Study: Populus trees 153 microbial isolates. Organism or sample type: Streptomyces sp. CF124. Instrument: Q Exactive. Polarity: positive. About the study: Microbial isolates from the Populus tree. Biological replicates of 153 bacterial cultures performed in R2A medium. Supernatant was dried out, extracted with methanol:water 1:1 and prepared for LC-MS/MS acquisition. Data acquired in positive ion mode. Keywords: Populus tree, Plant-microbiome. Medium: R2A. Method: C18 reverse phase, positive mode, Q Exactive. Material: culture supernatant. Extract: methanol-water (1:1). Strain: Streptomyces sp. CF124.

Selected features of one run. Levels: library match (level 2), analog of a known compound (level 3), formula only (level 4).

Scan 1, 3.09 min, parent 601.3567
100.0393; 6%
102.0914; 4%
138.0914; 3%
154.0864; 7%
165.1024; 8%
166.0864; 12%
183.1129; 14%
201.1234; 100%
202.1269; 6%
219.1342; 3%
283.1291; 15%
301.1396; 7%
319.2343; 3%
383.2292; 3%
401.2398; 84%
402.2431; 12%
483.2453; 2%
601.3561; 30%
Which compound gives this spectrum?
Putatively deferrioxamine E (C27H48N6O9, [M+H]+): O=C1CCC(=O)N(O)CCCCCNC(=O)CCC(=O)N(O)CCCCCNC(=O)CCC(=O)N(O)CCCCCN1. Compound class: Macrolactams.

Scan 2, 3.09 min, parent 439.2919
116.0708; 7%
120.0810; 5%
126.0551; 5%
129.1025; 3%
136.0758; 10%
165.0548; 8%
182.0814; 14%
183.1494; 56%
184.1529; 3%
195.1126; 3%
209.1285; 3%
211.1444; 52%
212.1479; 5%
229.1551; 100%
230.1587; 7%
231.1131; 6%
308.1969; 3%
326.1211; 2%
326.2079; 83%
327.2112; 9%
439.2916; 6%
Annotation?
Likely formula C22H38N4O5 ([M+H]+, ion C22H39N4O5+). Class: Polypeptides. Estimated probability 0.98.
Structure candidates for C22H38N4O5 [M+H]+, most likely first: CC(C)CC(N)C(=O)N1CCCC1C(=O)N1CCCC1C(=O)NC(CC(C)C)C(=O)O 9% | CCC(C)C(N)C(=O)N1CCCC1C(=O)N1CCCC1C(=O)NC(CC(C)C)C(=O)O (in silico) 7% | CCC(C)C(NC(=O)C1CCCN1C(=O)C1CCCN1C(=O)C(N)CC(C)C)C(=O)O (in silico) 4% | CCC(C)C(N)C(=O)N1CCCC1C(=O)N1CCCC1C(=O)NC(C(=O)O)C(C)CC (in silico) 4% | other 76%

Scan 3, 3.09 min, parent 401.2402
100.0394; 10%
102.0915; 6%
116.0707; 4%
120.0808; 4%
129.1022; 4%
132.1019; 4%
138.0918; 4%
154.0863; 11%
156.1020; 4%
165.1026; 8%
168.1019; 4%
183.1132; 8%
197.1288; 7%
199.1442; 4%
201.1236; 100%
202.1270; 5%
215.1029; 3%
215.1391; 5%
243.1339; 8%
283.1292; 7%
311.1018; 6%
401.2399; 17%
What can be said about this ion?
Composition C18H33N4O6+; not identified further. Class: Macrolactams. Estimated probability 1.00.

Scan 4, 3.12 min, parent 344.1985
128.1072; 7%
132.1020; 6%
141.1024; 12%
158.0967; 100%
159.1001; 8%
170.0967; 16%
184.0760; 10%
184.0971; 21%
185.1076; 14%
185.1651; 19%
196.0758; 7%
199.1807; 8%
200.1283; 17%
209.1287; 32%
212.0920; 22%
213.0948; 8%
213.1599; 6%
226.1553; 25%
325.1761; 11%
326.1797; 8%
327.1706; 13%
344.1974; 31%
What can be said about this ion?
Likely formula C19H25N3O3 ([M+H]+, ion C19H26N3O3+). Estimated probability 0.95.

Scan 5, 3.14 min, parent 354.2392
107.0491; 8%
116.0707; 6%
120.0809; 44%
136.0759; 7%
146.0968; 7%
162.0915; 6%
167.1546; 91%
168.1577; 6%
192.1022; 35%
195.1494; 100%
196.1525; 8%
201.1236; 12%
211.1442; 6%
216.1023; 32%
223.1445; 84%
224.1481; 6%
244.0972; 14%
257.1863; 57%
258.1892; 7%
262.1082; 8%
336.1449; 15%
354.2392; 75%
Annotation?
Likely formula C18H31N3O4 ([M+H]+, ion C18H32N3O4+). Estimated probability 0.83.

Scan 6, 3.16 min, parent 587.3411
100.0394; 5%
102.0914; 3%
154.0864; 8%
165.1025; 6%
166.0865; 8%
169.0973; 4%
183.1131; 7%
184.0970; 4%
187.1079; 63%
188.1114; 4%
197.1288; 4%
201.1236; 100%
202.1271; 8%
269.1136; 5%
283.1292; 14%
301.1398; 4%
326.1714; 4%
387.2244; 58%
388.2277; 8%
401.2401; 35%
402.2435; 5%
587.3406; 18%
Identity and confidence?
[M+H]+ of desmethylenylnocardamine (C26H46N6O9); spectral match. O=C1CCC(=O)N(O)CCCCCNC(=O)CCC(=O)N(O)CCCCNC(=O)CCC(=O)N(O)CCCCCN1. Class: Macrolactams.

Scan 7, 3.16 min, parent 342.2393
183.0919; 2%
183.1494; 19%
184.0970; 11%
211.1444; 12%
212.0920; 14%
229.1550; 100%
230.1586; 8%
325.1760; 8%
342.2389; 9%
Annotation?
[M+H]+ of C17H31N3O4: diprotin A, CCC(C)C(N)C(=O)N1CCCC1C(=O)NC(C(=O)O)C(C)CC, or an isomer much like it. Class: Carboxylic acids and derivatives. Estimated probability 0.95.
Structure candidates for C17H31N3O4 [M+H]+, most likely first: diprotin A, CCC(C)C(N)C(=O)N1CCCC1C(=O)NC(C(=O)O)C(C)CC 19% | Leu-Pro-Ile, CCC(C)C(NC(=O)C1CCCN1C(=O)C(N)CC(C)C)C(=O)O 7% | Ile-Pro-Leu, CCC(C)C(N)C(=O)N1CCCC1C(=O)NC(CC(C)C)C(=O)O 6% | Leu-Pro-Leu, CC(C)CC(N)C(=O)N1CCCC1C(=O)NC(CC(C)C)C(=O)O 5% | other 63%

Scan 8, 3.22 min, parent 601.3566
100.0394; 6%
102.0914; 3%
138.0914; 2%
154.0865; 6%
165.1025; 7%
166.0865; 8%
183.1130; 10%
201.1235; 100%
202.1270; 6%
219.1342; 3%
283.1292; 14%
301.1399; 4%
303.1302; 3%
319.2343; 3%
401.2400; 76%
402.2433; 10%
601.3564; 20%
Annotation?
[M+H]+ of deferrioxamine E (C27H48N6O9); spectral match. O=C1CCC(=O)N(O)CCCCCNC(=O)CCC(=O)N(O)CCCCCNC(=O)CCC(=O)N(O)CCCCCN1. Compound class: Phenylpropanoids and polyketides > Macrolactams.

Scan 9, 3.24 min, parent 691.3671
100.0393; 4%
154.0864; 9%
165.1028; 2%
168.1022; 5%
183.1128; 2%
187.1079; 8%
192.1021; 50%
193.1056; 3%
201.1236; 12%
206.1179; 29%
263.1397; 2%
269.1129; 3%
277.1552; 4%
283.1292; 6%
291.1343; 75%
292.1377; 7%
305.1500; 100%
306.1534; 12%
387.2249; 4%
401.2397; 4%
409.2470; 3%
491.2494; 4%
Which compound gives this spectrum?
Ion formula probably C33H51N6O10+. Estimated probability 0.51.

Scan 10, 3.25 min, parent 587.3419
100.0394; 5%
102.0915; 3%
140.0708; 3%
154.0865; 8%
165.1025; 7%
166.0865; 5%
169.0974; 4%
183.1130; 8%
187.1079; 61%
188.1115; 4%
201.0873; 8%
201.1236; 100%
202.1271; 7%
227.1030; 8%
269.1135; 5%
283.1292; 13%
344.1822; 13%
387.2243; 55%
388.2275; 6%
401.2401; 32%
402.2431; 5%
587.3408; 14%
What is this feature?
Neutral formula C26H46N6O9 ([M+H]+); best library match desmethylenylnocardamine, SMILES O=C1CCC(=O)N(O)CCCCCNC(=O)CCC(=O)N(O)CCCCNC(=O)CCC(=O)N(O)CCCCCN1. (Macrolactams)

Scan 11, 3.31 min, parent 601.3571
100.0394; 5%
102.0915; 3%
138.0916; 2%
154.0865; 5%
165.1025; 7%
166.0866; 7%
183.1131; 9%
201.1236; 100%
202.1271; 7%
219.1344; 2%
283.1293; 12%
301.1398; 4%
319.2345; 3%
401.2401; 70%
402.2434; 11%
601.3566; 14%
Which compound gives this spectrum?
Level 2: deferrioxamine E | C27H48N6O9 | [M+H]+ | O=C1CCC(=O)N(O)CCCCCNC(=O)CCC(=O)N(O)CCCCCNC(=O)CCC(=O)N(O)CCCCCN1. Class: Macrolactams.

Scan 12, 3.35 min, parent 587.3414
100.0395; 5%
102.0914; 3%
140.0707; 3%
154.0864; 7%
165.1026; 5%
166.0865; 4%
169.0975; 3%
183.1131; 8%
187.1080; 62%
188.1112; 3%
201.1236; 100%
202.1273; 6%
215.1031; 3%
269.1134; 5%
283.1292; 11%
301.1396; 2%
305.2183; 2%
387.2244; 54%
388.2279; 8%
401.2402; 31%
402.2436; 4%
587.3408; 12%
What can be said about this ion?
Neutral formula C26H46N6O9 ([M+H]+); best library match desmethylenylnocardamine, SMILES O=C1CCC(=O)N(O)CCCCCNC(=O)CCC(=O)N(O)CCCCNC(=O)CCC(=O)N(O)CCCCCN1. Class: Phenylpropanoids and polyketides / Macrolactams.

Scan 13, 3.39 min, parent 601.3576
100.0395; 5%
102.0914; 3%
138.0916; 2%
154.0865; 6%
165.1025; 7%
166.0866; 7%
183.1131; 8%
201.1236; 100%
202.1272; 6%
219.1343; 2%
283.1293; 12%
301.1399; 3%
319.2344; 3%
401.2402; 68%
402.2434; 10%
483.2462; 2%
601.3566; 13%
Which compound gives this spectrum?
[M+H]+ of deferrioxamine E (C27H48N6O9); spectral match. C1(=O)CCC(=O)N(O)CCCCCNC(=O)CCC(=O)N(O)CCCCCNC(=O)CCC(=O)N(O)CCCCCN1. Class: Phenylpropanoids and polyketides > Macrolactams.

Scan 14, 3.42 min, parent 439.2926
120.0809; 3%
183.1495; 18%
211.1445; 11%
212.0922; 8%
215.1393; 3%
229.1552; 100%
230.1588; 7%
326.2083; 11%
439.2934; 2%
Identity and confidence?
Likely formula C22H38N4O5 ([M+H]+, ion C22H39N4O5+). Class: Polypeptides. Estimated probability 0.95.
Structure candidates for C22H38N4O5 [M+H]+, most likely first: CC(C)CC(N)C(=O)N1CCCC1C(=O)N1CCCC1C(=O)NC(CC(C)C)C(=O)O 13% | CCC(C)C(N)C(=O)N1CCCC1C(=O)N1CCCC1C(=O)NC(CC(C)C)C(=O)O (in silico) 6% | CCC(C)C(N)C(=O)N1CCCC1C(=O)N1CCCC1C(=O)NC(C(=O)O)C(C)CC (in silico) 5% | CCC(C)C(NC(=O)C1CCCN1C(=O)C1CCCN1C(=O)C(N)CC(C)C)C(=O)O (in silico) 4% | other 72%

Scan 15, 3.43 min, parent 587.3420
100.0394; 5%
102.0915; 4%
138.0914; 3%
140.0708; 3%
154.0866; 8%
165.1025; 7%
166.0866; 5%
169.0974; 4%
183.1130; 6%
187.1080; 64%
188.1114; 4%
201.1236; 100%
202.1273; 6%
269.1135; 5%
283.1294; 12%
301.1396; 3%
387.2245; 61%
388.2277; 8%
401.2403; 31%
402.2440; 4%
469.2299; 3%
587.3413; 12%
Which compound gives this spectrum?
Neutral formula C26H46N6O9 ([M+H]+); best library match desmethylenylnocardamine, SMILES O=C1CCC(=O)N(O)CCCCCNC(=O)CCC(=O)N(O)CCCCNC(=O)CCC(=O)N(O)CCCCCN1. Belongs to Macrolactams.

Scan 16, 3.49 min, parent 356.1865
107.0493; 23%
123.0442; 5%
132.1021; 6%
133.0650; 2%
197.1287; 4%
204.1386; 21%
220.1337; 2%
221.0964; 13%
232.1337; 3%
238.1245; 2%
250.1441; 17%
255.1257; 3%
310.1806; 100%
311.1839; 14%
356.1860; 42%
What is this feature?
Composition C21H26NO4+; not identified further. Class: Carboxylic acids and derivatives. Estimated probability 1.00.

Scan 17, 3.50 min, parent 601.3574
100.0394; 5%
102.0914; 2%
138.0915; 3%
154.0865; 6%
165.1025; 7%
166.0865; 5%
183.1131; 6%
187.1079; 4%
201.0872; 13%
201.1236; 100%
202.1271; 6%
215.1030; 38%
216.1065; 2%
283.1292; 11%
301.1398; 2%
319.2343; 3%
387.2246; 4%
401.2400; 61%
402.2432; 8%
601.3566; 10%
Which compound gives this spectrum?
C27H48N6O9, [M+H]+: deferrioxamine E or an isomer (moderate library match). O=C1CCC(=O)N(O)CCCCCNC(=O)CCC(=O)N(O)CCCCCNC(=O)CCC(=O)N(O)CCCCCN1. Class: Macrolactams.

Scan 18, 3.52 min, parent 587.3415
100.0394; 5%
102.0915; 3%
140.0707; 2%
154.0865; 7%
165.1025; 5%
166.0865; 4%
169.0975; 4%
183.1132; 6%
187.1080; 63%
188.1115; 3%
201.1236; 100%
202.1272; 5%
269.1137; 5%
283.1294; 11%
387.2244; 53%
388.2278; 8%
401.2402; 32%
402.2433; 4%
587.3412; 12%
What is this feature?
[M+H]+ of desmethylenylnocardamine (C26H46N6O9); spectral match. O=C1CCC(=O)N(O)CCCCCNC(=O)CCC(=O)N(O)CCCCNC(=O)CCC(=O)N(O)CCCCCN1. (Phenylpropanoids and polyketides / Macrolactams)

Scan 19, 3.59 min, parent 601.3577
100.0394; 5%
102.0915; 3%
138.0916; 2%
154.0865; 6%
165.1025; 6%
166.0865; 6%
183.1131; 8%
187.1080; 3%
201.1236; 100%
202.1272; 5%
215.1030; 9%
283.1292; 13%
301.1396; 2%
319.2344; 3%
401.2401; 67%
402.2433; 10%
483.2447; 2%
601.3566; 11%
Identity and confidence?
C27H48N6O9, seen as [M+H]+. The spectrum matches deferrioxamine E, O=C1CCC(=O)N(O)CCCCCNC(=O)CCC(=O)N(O)CCCCCNC(=O)CCC(=O)N(O)CCCCCN1 (MSI level 2). (Macrolactams)

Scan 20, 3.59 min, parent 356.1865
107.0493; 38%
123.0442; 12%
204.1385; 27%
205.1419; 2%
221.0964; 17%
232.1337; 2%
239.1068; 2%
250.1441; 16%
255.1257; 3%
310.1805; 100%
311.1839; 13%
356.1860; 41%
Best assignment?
Composition C21H26NO4+; not identified further. Class: Carboxylic acids and derivatives. Estimated probability 1.00.

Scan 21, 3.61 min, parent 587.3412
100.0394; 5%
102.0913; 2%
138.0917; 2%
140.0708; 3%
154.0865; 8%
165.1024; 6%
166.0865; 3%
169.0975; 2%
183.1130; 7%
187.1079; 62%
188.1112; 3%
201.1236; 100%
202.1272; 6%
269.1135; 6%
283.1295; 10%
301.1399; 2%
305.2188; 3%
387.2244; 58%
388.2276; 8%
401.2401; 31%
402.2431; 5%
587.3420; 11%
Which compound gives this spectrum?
[M+H]+ of desmethylenylnocardamine (C26H46N6O9); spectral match. O=C1CCC(=O)N(O)CCCCCNC(=O)CCC(=O)N(O)CCCCNC(=O)CCC(=O)N(O)CCCCCN1. Belongs to Phenylpropanoids and polyketides > Macrolactams.

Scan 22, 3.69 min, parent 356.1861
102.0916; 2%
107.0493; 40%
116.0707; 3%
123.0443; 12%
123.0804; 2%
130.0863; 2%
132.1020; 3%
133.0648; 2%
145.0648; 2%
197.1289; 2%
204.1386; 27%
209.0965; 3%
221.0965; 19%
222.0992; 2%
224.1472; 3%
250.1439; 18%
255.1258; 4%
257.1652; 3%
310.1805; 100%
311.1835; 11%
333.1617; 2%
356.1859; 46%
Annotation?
Composition C21H26NO4+; not identified further. Class: Carboxylic acids and derivatives. Estimated probability 1.00.

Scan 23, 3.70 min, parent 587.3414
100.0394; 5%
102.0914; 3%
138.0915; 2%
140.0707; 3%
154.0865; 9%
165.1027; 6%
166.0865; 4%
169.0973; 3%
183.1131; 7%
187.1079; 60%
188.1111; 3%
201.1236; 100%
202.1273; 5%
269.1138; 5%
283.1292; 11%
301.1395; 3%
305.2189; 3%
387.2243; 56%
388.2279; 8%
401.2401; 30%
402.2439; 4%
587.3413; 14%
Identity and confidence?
[M+H]+, C26H46N6O9, O=C1CCC(=O)N(O)CCCCCNC(=O)CCC(=O)N(O)CCCCNC(=O)CCC(=O)N(O)CCCCCN1, desmethylenylnocardamine [level 2]. (Phenylpropanoids and polyketides / Macrolactams)

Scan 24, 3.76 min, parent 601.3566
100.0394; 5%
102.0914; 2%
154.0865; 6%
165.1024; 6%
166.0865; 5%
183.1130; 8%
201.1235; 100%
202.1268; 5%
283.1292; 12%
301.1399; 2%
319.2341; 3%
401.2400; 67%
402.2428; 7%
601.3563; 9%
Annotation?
[M+H]+, C27H48N6O9, O=C1CCC(=O)N(O)CCCCCNC(=O)CCC(=O)N(O)CCCCCNC(=O)CCC(=O)N(O)CCCCCN1, deferrioxamine E [level 2]. Belongs to Phenylpropanoids and polyketides / Macrolactams.

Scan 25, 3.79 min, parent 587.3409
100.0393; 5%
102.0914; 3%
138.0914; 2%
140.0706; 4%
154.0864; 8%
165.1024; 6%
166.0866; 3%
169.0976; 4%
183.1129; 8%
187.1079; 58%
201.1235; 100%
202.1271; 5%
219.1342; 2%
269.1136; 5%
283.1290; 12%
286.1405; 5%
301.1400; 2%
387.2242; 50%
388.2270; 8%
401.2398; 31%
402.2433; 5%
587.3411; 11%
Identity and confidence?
Putatively desmethylenylnocardamine (C26H46N6O9, [M+H]+): O=C1CCC(=O)N(O)CCCCCNC(=O)CCC(=O)N(O)CCCCNC(=O)CCC(=O)N(O)CCCCCN1. Class: Phenylpropanoids and polyketides > Macrolactams.
